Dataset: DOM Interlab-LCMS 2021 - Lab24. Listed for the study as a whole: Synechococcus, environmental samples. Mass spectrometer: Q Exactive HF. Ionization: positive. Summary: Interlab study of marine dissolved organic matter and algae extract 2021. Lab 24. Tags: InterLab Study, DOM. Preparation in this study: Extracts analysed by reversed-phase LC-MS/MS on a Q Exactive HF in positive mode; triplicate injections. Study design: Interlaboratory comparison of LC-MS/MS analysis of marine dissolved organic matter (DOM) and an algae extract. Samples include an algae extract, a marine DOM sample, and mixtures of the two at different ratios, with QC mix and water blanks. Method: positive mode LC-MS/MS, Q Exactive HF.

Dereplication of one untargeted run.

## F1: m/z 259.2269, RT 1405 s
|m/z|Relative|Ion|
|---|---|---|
|57.070|130|C4H9+|
|60.934|72||
|67.054|128|C5H7+|
|69.070|355|C5H9+|
|81.070|290|C6H9+|
|83.086|290|C6H11+|
|93.070|137|C7H9+|
|95.086|248|C7H11+|
|97.065|174|C6H9O+|
|97.101|344|C7H13+|
|107.085|209|C8H11+|
|109.101|222|C8H13+|
|111.081|174|C7H11O+|
|111.117|156|C8H15+|
|121.101|422|C9H13+|
|125.096|138|C8H13O+|
|135.117|514|C10H15+|
|149.133|571||
|163.148|410|C12H19+ (C3H12O3 lost)|
|167.143|256||
|173.133|120||
|177.128|91||
|181.159|117|C12H21O+ (C3H10O2 lost)|
|191.179|999|C14H23+ (CH8O3 lost)|
|199.148|75||
|209.190|435|C14H25O+ (CH6O2 lost)|
|241.217|119||
|245.175|454||
Assignment: Level 3: related to the [M+H]+ ion of Methyl 12-hydroxyoctadecanoate, CCCCCCC(O)CCCCCCCCCCC(=O)OC, with -C4H8 (-56.0626 Da). Ion C15H31O3+, neutral C15H30O3. The formula is firmer than the structure.

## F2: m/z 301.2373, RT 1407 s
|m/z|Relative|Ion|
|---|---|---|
|69.070|158|C5H9+|
|71.086|183|C5H11+|
|81.070|274|C6H9+|
|91.913|147||
|92.125|142||
|95.086|625|C7H11+|
|109.101|201|C8H13+|
|121.101|167|C9H13+|
|123.117|379|C9H15+|
|135.117|353|C10H15+|
|137.133|167|C10H17+|
|142.128|159||
|149.133|166|C11H17+|
|177.164|326||
|181.984|151||
|191.180|426|C14H23+|
|218.220|446||
|219.175|508|C15H23O+ (C2H10O3 lost)|
|237.186|195|C15H25O2+ (C2H8O2 lost)|
|251.201|742|C16H27O2+ (CH6O2 lost)|
|255.159|213||
|287.222|999|C16H31O4+ (CH2 lost)|
|293.358|166||
Assignment: Ion C17H33O4+, likely [M+H]+ of C17H32O4; structure open. (p = 0.95)

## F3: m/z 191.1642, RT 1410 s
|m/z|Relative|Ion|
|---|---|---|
|57.070|179|C4H9+|
|59.049|999|C3H7O+|
|70.995|60||
|85.101|124|C6H13+|
|89.060|78|C4H9O2+|
|108.904|60||
Assignment: Ion C10H23O3+, likely [M+H]+ of C10H22O3; structure open. (p = 0.99)

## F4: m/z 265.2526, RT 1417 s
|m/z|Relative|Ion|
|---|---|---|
|55.055|33|C4H7+|
|57.070|35|C4H9+|
|67.054|56|C5H7+|
|69.070|92|C5H9+|
|71.086|22|C5H11+|
|81.070|100|C6H9+|
|83.086|115|C6H11+|
|93.070|55|C7H9+|
|95.086|152|C7H11+|
|97.065|31|C6H9O+|
|97.101|101|C7H13+|
|107.086|48|C8H11+|
|109.101|111|C8H13+|
|111.080|27|C7H11O+|
|111.117|43|C8H15+|
|121.101|143|C9H13+|
|123.117|54|C9H15+|
|135.117|154|C10H15+|
|137.133|36|C10H17+|
|139.112|21|C9H15O+|
|149.133|64|C11H17+|
|151.148|39|C11H19+|
|163.148|40|C12H19+|
|165.164|34|C12H21+|
|177.164|26|C13H21+ (C5H12O lost)|
|216.859|30||
|247.242|232|C18H31+ (H2O lost)|
|265.253|999|C18H33O+ precursor|
Assignment: The ion is C18H33O+. (p = 1.00)

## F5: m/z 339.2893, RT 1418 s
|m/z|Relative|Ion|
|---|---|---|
|55.054|46|C4H7+|
|57.034|47|C3H5O+|
|57.070|48|C4H9+|
|67.054|65|C5H7+|
|69.070|120|C5H9+|
|71.086|32|C5H11+|
|79.054|14|C6H7+|
|81.070|85|C6H9+|
|83.086|137|C6H11+|
|85.065|15|C5H9O+|
|85.101|27|C6H13+|
|93.070|37|C7H9+|
|95.086|120|C7H11+|
|97.065|28|C6H9O+|
|97.101|101|C7H13+|
|107.086|33|C8H11+|
|109.101|73|C8H13+|
|111.081|21|C7H11O+|
|111.117|35|C8H15+|
|121.101|59|C9H13+|
|123.117|32|C9H15+|
|135.117|69|C10H15+|
|137.133|16|C10H17+|
|149.133|39|C11H17+|
|151.148|17|C11H19+|
|247.242|33|C18H31+ (C3H8O3 lost)|
|265.253|103|C18H33O+ (C3H6O2 lost)|
|339.289|999|C21H39O3+ precursor|
Assignment: The ion is C21H39O3+. Likely class: Glycerolipids. (p = 1.00)

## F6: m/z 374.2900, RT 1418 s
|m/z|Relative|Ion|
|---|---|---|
|95.086|40|C7H11+|
|111.044|75|C6H7O2+|
|121.101|48|C9H13+|
|135.117|55|C10H15+|
|215.112|214||
|237.221|178|C16H29O+|
|265.217|145|C17H29O2+|
|275.201|102|C18H27O2+ (C2H13NO3 lost)|
|293.211|395|C18H29O3+ (C2H11NO2 lost)|
|304.162|55||
|311.222|999|C18H31O4+ (C2H9NO lost)|
|325.237|216|C19H33O4+ (CH7NO lost)|
Assignment: Ion C20H40NO5+, likely [M+NH4]+ of C20H36O5; structure open. (p = 0.97)

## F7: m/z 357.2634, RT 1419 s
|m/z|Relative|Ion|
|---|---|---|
|55.055|64|C4H7+|
|57.070|72|C4H9+|
|67.054|139|C5H7+|
|69.070|220|C5H9+|
|71.086|85|C5H11+|
|81.070|252|C6H9+|
|83.086|275|C6H11+|
|85.101|63|C6H13+|
|93.070|83|C7H9+|
|95.086|348|C7H11+|
|97.065|74|C6H9O+|
|97.101|286|C7H13+|
|107.086|186|C8H11+|
|109.101|296|C8H13+|
|111.117|126|C8H15+|
|121.101|462|C9H13+|
|123.117|110|C9H15+|
|135.117|453|C10H15+|
|149.133|190|C11H17+|
|151.148|79|C11H19+|
|163.148|116|C12H19+|
|165.164|69|C12H21+|
|247.242|594|C18H31+|
|265.253|999|C18H33O+ (C2H4O4 lost)|
|283.263|62|C18H35O2+ (C2H2O3 lost)|
|293.212|97|C18H29O3+ (C2H8O2 lost)|
|311.222|219|C18H31O4+ (C2H6O lost)|
|339.290|799||
Assignment: Ion C20H37O5+, likely [M+H]+ of C20H36O5; structure open. (p = 0.92)

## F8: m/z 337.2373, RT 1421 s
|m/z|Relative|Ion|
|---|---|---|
|221.154|999|C14H21O2+|
|228.745|42||
|304.174|100||
|305.212|47||
|337.236|207|C20H33O4+ precursor|
Assignment: The ion is C20H33O4+. (p = 0.99)

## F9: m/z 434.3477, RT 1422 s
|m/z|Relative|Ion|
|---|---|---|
|67.054|57|C5H7+|
|69.070|66|C5H9+|
|71.086|54|C5H11+|
|81.070|96|C6H9+|
|83.086|140|C6H11+|
|95.086|178|C7H11+|
|97.101|79|C7H13+|
|109.101|79|C8H13+|
|111.117|57|C8H15+|
|117.055|43|C5H9O3+|
|121.101|162|C9H13+|
|123.117|56|C9H15+|
|135.117|164|C10H15+|
|139.971|44||
|149.133|93|C11H17+|
|151.148|45|C11H19+|
|163.148|60|C12H19+|
|191.180|48|C14H23+|
|247.242|413||
|265.253|860||
|283.264|136|C18H35O2+|
|304.169|200||
|339.290|999|C21H39O3+ (C2H9NO3 lost)|
|357.301|359|C21H41O4+ (C2H7NO2 lost)|
|399.311|134|C23H43O5+ (H2O + NH3 lost)|
Assignment: Ion C23H48NO6+, likely [M+NH4]+ of C23H44O6; structure open. (p = 0.97)

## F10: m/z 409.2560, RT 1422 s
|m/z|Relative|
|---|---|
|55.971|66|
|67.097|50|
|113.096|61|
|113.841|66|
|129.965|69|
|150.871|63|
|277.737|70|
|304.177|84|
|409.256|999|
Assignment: No annotation.

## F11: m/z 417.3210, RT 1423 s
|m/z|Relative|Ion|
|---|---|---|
|69.070|87|C5H9+|
|81.070|150|C6H9+|
|83.083|43||
|83.086|141|C6H11+|
|95.086|213|C7H11+|
|97.101|132|C7H13+|
|107.086|48|C8H11+|
|109.101|135|C8H13+|
|111.117|90|C8H15+|
|117.055|53|C5H9O3+|
|121.101|246|C9H13+|
|123.117|86|C9H15+|
|135.117|233|C10H15+|
|137.133|41|C10H17+|
|149.133|117|C11H17+|
|151.149|71|C11H19+|
|163.149|73|C12H19+|
|165.164|87|C12H21+|
|191.180|60|C14H23+|
|247.242|516||
|265.253|999|C18H33O+|
|283.264|79|C18H35O2+|
|339.290|958|C21H39O3+ (C2H6O3 lost)|
|357.301|85|C21H41O4+ (C2H4O2 lost)|
|399.311|82|C23H43O5+ (H2O lost)|
Assignment: Ion C23H45O6+, likely [M+H]+ of C23H44O6; structure open. (p = 0.99)

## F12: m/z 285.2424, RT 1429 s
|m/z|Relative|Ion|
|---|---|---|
|57.070|52|C4H9+|
|69.070|103|C5H9+|
|71.049|69|C4H7O+|
|71.086|73|C5H11+|
|81.070|102|C6H9+|
|83.086|143|C6H11+|
|85.065|90|C5H9O+|
|95.086|183|C7H11+|
|97.101|200|C7H13+|
|99.080|150|C6H11O+|
|109.101|153|C8H13+|
|111.117|118|C8H15+|
|121.101|87|C9H13+|
|123.117|119|C9H15+|
|125.133|50|C9H17+|
|133.101|54|C10H13+|
|135.117|76|C10H15+|
|137.133|90|C10H17+|
|147.117|62|C11H15+|
|149.133|51|C11H17+|
|161.133|51||
|207.211|107|C15H27+ (C2H6O3 lost)|
|216.990|72||
|217.195|198|C16H25+ (CH8O3 lost)|
|225.222|124|C15H29O+ (C2H4O2 lost)|
|235.206|126|C16H27O+ (CH6O2 lost)|
|253.217|102|C16H29O2+ (CH4O lost)|
|271.227|999|C16H31O3+ (CH2 lost)|
Assignment: The ion is C17H33O3+. (p = 1.00)

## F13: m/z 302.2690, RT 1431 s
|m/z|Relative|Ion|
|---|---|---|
|69.070|43|C5H9+|
|81.070|57|C6H9+|
|83.086|56|C6H11+|
|85.101|44|C6H13+|
|95.086|80|C7H11+|
|97.101|83|C7H13+|
|99.081|60|C6H11O+|
|109.101|45|C8H13+|
|113.096|67|C7H13O+|
|123.117|49|C9H15+|
|133.101|51|C10H13+|
|135.117|46|C10H15+|
|137.133|47|C10H17+|
|147.117|64|C11H15+|
|165.128|44|C11H17O+|
|179.143|52||
|207.211|41|C15H27+ (C2H9NO3 lost)|
|217.195|167|C16H25+ (CH11NO3 lost)|
|217.755|66||
|225.221|94|C15H29O+ (C2H7NO2 lost)|
|235.206|126|C16H27O+ (CH9NO2 lost)|
|253.216|49|C16H29O2+ (CH7NO lost)|
|271.227|999|C16H31O3+ (CH5N lost)|
|285.242|132|C17H33O3+ (NH3 lost)|
Assignment: The ion is C17H36NO3+. (p = 1.00)

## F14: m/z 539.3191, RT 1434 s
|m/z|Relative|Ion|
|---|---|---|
|59.922|60||
|127.039|52|C6H7O3+|
|169.858|57||
|201.156|55||
|267.256|55||
|419.278|88|C23H40NaO5+|
|422.731|61||
|479.299|700|C25H44NaO7+ (C2H4O2 lost)|
|539.320|999|C27H48NaO9+ precursor|
Assignment: Ion C27H48NaO9+, likely [M+Na]+ of C27H48O9; structure open. (p = 0.98)

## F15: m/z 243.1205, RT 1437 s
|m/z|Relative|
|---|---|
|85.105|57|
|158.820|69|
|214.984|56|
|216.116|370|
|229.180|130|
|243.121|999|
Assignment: Not annotated.

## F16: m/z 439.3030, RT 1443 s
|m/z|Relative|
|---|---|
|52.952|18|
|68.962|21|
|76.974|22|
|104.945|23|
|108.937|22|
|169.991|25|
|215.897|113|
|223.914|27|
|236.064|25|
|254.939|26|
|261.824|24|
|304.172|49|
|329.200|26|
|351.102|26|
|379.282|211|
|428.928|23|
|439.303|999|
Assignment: Not annotated.

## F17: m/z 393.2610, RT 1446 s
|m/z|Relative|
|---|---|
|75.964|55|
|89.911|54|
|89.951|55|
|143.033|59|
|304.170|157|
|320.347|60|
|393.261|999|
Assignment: Unknown.

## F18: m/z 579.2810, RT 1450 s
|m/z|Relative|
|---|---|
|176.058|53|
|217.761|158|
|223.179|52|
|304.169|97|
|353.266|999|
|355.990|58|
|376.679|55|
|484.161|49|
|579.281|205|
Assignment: No confident match or formula.

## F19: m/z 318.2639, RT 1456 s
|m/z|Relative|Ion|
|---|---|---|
|83.877|53||
|121.101|107|C9H13+|
|135.117|58|C10H15+|
|158.923|60||
|191.179|337|C14H23+|
|195.912|59||
|209.190|244|C14H25O+|
|220.059|131||
|241.216|203|C15H29O2+ (C2H7NO2 lost)|
|287.222|999|C16H31O4+ (CH5N lost)|
|304.163|60||
Assignment: Ion C17H36NO4+, likely [M+NH4]+ of C17H32O4; structure open. (p = 0.94)

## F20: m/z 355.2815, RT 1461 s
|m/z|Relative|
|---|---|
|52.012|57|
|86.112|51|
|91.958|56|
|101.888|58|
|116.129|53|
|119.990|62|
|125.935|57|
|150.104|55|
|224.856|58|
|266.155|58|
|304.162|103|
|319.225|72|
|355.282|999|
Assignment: No annotation.
